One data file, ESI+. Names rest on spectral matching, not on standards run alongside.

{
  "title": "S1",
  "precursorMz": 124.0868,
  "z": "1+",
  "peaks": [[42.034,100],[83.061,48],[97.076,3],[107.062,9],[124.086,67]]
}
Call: Composition C6H10N3+; not identified further. Observed at 3579 s.
Peak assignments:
42.034 C2H4N+ (C4H6N2 lost)
83.061 C4H7N2+ (C2H3N lost)
124.086 precursor

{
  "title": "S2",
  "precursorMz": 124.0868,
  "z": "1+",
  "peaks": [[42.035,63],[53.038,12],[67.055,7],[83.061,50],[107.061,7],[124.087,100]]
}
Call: Composition C6H10N3+; not identified further. Observed at 3581 s.
Peak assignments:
42.035 C2H4N+ (C4H6N2 lost)
53.038 C4H5+ (C2H5N3 lost)
83.061 C4H7N2+ (C2H3N lost)
107.061 C6H7N2+ (NH3 lost)
124.087 precursor

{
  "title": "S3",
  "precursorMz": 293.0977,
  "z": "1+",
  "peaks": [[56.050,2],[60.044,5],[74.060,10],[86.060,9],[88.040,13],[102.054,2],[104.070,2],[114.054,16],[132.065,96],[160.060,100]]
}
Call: Neutral formula C10H16N2O8 ([M+H]+); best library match EDTA, SMILES O=C(O)CN(CCN(CC(=O)O)CC(=O)O)CC(=O)O. Belongs to Carboxylic acids and derivatives. Observed at 3592 s.
Peak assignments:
56.050 C3H6N+
60.044 C2H6NO+
74.060 C3H8NO+
86.060 C4H8NO+
88.040 C3H6NO2+
102.054 C4H8NO2+ (C6H9NO6 lost)
104.070 C4H10NO2+ (C6H7NO6 lost)
114.054 C5H8NO2+ (C5H9NO6 lost)
132.065 C5H10NO3+ (C5H7NO5 lost)
160.060 C6H10NO4+ (C4H7NO4 lost)

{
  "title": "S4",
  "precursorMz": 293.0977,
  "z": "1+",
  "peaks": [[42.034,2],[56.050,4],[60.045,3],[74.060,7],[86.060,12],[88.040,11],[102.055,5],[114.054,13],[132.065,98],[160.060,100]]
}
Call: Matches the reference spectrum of EDTA. Formula C10H16N2O8, ion [M+H]+, structure C(CN(CC(=O)O)CC(=O)O)N(CC(=O)O)CC(=O)O. (Organic acids and derivatives > Carboxylic acids and derivatives). Observed at 3593 s.
Peak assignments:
56.050 C3H6N+
60.045 C2H6NO+
74.060 C3H8NO+
86.060 C4H8NO+
88.040 C3H6NO2+
102.055 C4H8NO2+ (C6H9NO6 lost)
114.054 C5H8NO2+ (C5H9NO6 lost)
132.065 C5H10NO3+ (C5H7NO5 lost)
160.060 C6H10NO4+ (C4H7NO4 lost)

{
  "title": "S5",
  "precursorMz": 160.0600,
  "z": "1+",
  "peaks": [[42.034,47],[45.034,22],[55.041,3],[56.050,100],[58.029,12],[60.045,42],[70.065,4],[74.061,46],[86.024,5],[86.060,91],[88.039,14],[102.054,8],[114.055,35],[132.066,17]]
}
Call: Composition C6H10NO4+; not identified further. Likely class: Carboxylic acids and derivatives. Observed at 3594 s.
Peak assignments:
42.034 C2H4N+ (C4H6O4 lost)
45.034 C2H5O+ (C4H5NO3 lost)
56.050 C3H6N+ (C3H4O4 lost)
58.029 C2H4NO+ (C4H6O3 lost)
60.045 C2H6NO+ (C4H4O3 lost)
70.065 C4H8N+ (C2H2O4 lost)
74.061 C3H8NO+ (C3H2O3 lost)
86.024 C3H4NO2+ (C3H6O2 lost)
86.060 C4H8NO+ (C2H2O3 lost)
88.039 C3H6NO2+ (C3H4O2 lost)
102.054 C4H8NO2+ (C2H2O2 lost)
114.055 C5H8NO2+ (CH2O2 lost)
132.066 C5H10NO3+ (CO lost)

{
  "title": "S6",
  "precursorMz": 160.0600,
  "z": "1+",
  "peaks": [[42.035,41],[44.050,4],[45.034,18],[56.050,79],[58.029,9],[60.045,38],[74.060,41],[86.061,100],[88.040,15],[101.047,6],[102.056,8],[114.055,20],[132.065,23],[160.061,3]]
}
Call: Composition C6H10NO4+; not identified further. Likely class: Carboxylic acids and derivatives. Co-elutes with S3, which gives this ion as a fragment: possibly formed in the source. Observed at 3595 s.
Peak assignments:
42.035 C2H4N+ (C4H6O4 lost)
44.050 C2H6N+ (C4H4O4 lost)
45.034 C2H5O+ (C4H5NO3 lost)
56.050 C3H6N+ (C3H4O4 lost)
58.029 C2H4NO+ (C4H6O3 lost)
60.045 C2H6NO+ (C4H4O3 lost)
74.060 C3H8NO+ (C3H2O3 lost)
86.061 C4H8NO+ (C2H2O3 lost)
88.040 C3H6NO2+ (C3H4O2 lost)
102.056 C4H8NO2+ (C2H2O2 lost)
114.055 C5H8NO2+ (CH2O2 lost)
132.065 C5H10NO3+ (CO lost)
160.061 precursor

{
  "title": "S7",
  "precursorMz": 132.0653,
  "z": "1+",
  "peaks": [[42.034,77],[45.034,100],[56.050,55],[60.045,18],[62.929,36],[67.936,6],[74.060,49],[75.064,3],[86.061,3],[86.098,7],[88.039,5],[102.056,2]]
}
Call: Composition C5H10NO3+; not identified further. Observed at 3596 s.
Peak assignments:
42.034 C2H4N+ (C3H6O3 lost)
45.034 C2H5O+ (C3H5NO2 lost)
56.050 C3H6N+ (C2H4O3 lost)
60.045 C2H6NO+ (C3H4O2 lost)
74.060 C3H8NO+ (C2H2O2 lost)
88.039 C3H6NO2+ (C2H4O lost)

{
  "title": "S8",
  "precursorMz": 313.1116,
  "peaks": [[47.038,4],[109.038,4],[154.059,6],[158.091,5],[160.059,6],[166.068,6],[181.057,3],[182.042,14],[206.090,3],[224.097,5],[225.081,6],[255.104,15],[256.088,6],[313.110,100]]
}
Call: No annotation. Observed at 3602 s.

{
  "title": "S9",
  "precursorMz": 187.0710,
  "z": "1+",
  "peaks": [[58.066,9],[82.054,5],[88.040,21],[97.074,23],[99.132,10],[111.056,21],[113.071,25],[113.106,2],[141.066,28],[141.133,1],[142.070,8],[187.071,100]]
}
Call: C7H11N2O4+; most likely C7H10N2O4 as [M+H]+. No structure assigned. Observed at 3604 s.
Peak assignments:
88.040 C3H6NO2+ (C4H5NO2 lost)
113.071 C5H9N2O+ (C2H2O3 lost)
141.066 C6H9N2O2+ (CH2O2 lost)
187.071 precursor

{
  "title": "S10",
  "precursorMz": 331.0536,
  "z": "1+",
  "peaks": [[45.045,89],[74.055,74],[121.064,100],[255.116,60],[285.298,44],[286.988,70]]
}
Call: No annotation. Observed at 3606 s.

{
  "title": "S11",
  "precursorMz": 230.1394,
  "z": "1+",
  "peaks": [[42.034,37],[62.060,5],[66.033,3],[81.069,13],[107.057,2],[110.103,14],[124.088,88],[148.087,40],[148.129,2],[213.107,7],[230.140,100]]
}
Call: Composition C12H16N5+; not identified further. Likely class: Diazines. Observed at 3610 s.
Peak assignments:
42.034 C2H4N+ (C10H12N4 lost)
124.088 C6H10N3+ (C6H6N2 lost)
148.087 C8H10N3+ (C4H6N2 lost)
230.140 precursor

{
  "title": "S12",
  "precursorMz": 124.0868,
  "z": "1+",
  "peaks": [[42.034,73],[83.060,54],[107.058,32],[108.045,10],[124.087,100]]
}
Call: Composition C6H10N3+; not identified further. May be an in-source fragment. Observed at 3612 s.
Peak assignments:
42.034 C2H4N+ (C4H6N2 lost)
83.060 C4H7N2+ (C2H3N lost)
124.087 precursor

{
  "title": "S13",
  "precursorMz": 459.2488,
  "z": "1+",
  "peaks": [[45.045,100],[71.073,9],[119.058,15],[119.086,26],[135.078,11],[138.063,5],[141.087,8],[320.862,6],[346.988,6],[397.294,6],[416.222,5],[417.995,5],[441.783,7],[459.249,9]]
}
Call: Not annotated. Observed at 3613 s.

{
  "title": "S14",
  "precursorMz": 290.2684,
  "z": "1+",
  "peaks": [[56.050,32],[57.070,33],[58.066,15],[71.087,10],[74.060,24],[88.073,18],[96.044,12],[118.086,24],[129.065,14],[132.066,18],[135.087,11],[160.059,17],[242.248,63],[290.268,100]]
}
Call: Composition C16H36NO3+; not identified further. Likely class: Organonitrogen compounds. Observed at 3640 s.
Peak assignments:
56.050 C3H6N+
57.070 C4H9+
74.060 C3H8NO+
118.086 C5H12NO2+ (C11H24O lost)
242.248 C15H32NO+ (CH4O2 lost)
290.268 precursor
Possible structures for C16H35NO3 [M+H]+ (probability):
52% N,N-bis(2-hydroxyethyl)dodecan-1-amine oxide, CCCCCCCCCCCC[N+]([O-])(CCO)CCO
48% other

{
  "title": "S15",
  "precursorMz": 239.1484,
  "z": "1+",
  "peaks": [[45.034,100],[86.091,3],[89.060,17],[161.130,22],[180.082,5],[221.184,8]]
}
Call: C10H23O6+; most likely C10H22O6 as [M+H]+. No structure assigned. Observed at 3640 s.
Peak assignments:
45.034 C2H5O+ (C8H18O5 lost)
89.060 C4H9O2+ (C6H14O4 lost)
Possible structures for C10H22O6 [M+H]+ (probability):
50% pentaethylene glycol, OCCOCCOCCOCCOCCO
50% other

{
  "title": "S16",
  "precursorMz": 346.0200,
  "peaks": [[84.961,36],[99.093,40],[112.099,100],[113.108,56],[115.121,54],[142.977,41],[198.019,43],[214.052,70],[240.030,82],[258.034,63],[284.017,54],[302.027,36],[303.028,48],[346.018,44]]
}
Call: No annotation. Observed at 3643 s.

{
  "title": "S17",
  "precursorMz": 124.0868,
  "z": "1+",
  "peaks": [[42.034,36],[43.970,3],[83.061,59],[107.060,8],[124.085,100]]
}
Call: Composition C6H10N3+; not identified further. Likely class: Organonitrogen compounds. Observed at 3644 s.
Peak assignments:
42.034 C2H4N+ (C4H6N2 lost)
83.061 C4H7N2+ (C2H3N lost)
107.060 C6H7N2+ (NH3 lost)
124.085 precursor

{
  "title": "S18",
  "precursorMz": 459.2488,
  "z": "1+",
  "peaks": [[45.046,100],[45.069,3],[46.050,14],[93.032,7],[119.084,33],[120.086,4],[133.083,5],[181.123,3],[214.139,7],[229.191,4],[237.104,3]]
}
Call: Not annotated. Observed at 3645 s.

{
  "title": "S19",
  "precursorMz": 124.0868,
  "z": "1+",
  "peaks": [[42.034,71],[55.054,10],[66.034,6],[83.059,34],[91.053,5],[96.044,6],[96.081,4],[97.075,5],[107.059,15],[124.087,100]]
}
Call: Composition C6H10N3+; not identified further. Observed at 3646 s.
Peak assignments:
42.034 C2H4N+ (C4H6N2 lost)
55.054 C4H7+ (C2H3N3 lost)
66.034 C4H4N+ (C2H6N2 lost)
83.059 C4H7N2+ (C2H3N lost)
97.075 C5H9N2+ (HCN lost)
124.087 precursor

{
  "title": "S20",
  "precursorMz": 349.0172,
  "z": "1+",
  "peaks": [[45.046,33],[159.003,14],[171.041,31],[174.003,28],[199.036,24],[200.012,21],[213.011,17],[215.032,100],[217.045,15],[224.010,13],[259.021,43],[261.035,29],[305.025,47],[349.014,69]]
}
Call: No confident match or formula. Observed at 3659 s.

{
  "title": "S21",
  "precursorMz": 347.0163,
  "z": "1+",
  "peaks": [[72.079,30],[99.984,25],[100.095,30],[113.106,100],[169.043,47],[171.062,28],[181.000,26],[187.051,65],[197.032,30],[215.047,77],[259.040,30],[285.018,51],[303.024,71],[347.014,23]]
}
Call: Not annotated. Observed at 3665 s.

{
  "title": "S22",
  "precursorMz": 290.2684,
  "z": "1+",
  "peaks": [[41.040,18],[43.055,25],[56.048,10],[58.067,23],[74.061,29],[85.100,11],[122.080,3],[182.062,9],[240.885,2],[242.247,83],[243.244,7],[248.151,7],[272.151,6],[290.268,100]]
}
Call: Composition C16H36NO3+; not identified further. Observed at 3673 s.
Peak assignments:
43.055 C3H7+
74.061 C3H8NO+
242.247 C15H32NO+ (CH4O2 lost)
290.268 precursor
Possible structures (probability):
5% CCCCCCCCCCCCC[N+](CO)(CO)CO as [M]+ (in silico)
5% N,N-bis(2-hydroxyethyl)dodecan-1-amine oxide, CCCCCCCCCCCC[N+]([O-])(CCO)CCO as [M+H]+
3% CCCCCCCCCCCC[N+](CO)(CO)CCO as [M]+ (in silico)
87% other

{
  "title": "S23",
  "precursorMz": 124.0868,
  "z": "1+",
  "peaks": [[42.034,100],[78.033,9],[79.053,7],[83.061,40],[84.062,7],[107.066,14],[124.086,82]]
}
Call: Composition C6H10N3+; not identified further. Observed at 3679 s.
Peak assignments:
42.034 C2H4N+ (C4H6N2 lost)
78.033 C5H4N+ (CH6N2 lost)
83.061 C4H7N2+ (C2H3N lost)
124.086 precursor

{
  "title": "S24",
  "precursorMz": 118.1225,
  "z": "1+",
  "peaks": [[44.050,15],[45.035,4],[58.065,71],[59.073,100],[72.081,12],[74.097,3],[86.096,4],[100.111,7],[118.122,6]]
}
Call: Composition C6H16NO+; not identified further. Likely class: Organonitrogen compounds. Observed at 3685 s.
Peak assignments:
44.050 C2H6N+ (C4H10O lost)
58.065 C3H8N+ (C3H8O lost)
72.081 C4H10N+ (C2H6O lost)
100.111 C6H14N+ (H2O lost)
118.122 precursor

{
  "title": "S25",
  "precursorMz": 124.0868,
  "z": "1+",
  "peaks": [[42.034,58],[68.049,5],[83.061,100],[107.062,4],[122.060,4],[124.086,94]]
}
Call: Composition C6H10N3+; not identified further. Likely class: Organonitrogen compounds. Observed at 3709 s.
Peak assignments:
42.034 C2H4N+ (C4H6N2 lost)
68.049 C4H6N+ (C2H4N2 lost)
83.061 C4H7N2+ (C2H3N lost)
124.086 precursor

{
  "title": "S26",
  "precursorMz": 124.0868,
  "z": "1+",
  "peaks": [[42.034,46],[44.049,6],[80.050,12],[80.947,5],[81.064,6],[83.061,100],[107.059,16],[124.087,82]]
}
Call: Composition C6H10N3+; not identified further. Observed at 3741 s.
Peak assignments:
42.034 C2H4N+ (C4H6N2 lost)
44.049 C2H6N+ (C4H4N2 lost)
83.061 C4H7N2+ (C2H3N lost)
124.087 precursor

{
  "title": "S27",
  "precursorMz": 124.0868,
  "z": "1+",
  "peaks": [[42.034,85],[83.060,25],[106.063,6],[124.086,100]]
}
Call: C6H10N3+; most likely C6H9N3 as [M+H]+. No structure assigned. Observed at 3742 s.
Peak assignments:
42.034 C2H4N+ (C4H6N2 lost)
83.060 C4H7N2+ (C2H3N lost)
124.086 precursor
Possible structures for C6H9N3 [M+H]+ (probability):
47% 3,3'-Iminobispropanenitrile, N#CCCNCCC#N
35% 2,5-dimethylpyrimidin-4-amine, Cc1ncc(C)c(N)n1
18% other

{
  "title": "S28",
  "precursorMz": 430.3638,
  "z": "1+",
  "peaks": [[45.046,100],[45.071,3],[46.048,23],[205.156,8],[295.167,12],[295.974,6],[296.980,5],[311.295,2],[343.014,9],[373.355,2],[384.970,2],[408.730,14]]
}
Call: Unassigned. Observed at 3746 s.

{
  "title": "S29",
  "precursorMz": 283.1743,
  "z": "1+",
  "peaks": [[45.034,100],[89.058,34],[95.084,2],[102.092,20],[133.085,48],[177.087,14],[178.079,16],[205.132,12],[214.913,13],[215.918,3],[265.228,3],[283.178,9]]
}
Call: Unassigned. Observed at 3757 s.

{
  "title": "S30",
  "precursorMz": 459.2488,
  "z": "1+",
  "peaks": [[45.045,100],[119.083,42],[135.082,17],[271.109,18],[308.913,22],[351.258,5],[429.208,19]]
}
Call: No annotation. Observed at 3765 s.

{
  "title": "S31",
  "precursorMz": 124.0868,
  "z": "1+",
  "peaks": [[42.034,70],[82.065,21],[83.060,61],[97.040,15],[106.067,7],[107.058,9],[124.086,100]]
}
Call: Composition C6H10N3+; not identified further. Observed at 3773 s.
Peak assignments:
42.034 C2H4N+ (C4H6N2 lost)
82.065 C5H8N+ (CH2N2 lost)
83.060 C4H7N2+ (C2H3N lost)
124.086 precursor

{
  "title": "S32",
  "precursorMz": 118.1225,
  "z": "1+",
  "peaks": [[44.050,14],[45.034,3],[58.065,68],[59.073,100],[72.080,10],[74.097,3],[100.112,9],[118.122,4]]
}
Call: Composition C6H16NO+; not identified further. Likely class: Organonitrogen compounds. Observed at 3782 s.
Peak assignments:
44.050 C2H6N+ (C4H10O lost)
58.065 C3H8N+ (C3H8O lost)
72.080 C4H10N+ (C2H6O lost)
100.112 C6H14N+ (H2O lost)
118.122 precursor

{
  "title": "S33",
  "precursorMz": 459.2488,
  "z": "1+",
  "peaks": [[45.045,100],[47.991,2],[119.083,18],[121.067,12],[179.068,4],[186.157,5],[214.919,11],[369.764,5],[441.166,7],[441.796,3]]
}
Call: No annotation. Observed at 3782 s.

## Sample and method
Species: Homo sapiens
Instrument: 6545 Q-TOF LC/MS
Dose: 2 uL injection
Title: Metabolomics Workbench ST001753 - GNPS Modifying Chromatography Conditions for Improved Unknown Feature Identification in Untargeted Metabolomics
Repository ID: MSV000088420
